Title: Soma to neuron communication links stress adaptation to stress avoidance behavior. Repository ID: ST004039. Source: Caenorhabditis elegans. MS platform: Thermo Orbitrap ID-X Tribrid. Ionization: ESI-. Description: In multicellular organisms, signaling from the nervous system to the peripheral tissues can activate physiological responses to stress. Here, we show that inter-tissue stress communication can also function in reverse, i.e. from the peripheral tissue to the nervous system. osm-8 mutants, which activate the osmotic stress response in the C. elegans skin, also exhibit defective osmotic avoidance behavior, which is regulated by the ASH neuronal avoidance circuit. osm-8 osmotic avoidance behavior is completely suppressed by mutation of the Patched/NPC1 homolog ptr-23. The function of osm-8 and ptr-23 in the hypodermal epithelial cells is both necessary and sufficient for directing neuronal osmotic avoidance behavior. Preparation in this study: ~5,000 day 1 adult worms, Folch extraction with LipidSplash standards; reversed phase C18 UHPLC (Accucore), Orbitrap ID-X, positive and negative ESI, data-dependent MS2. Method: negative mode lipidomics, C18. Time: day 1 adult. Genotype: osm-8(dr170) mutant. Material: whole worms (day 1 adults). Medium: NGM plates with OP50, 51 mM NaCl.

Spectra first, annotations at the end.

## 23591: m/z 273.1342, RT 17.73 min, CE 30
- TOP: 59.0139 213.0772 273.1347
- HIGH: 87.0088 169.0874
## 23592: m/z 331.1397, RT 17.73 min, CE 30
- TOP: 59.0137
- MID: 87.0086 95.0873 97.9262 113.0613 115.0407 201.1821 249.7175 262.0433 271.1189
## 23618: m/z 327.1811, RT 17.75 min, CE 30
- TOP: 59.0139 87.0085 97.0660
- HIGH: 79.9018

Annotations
23591 (273.1342): Composition C13H21O6-; not identified further.
Annotated peaks: 59.0139 C2H3O2- | 87.0088 C3H3O3- | 169.0874 C9H13O3- | 213.0772 C10H13O5- | 273.1347 precursor
23592 (331.1397): Composition C15H23O8-; not identified further. Confidence 0.99.
Annotated peaks: 59.0137 C2H3O2- | 87.0086 C3H3O3- | 95.0873 C7H11- | 113.0613 C6H9O2- | 115.0407 C5H7O3- | 271.1189 C13H19O6-
23618 (327.1811): Composition C17H27O6-; not identified further.
Annotated peaks: 59.0139 C2H3O2- | 87.0085 C3H3O3- | 97.0660 C6H9O-
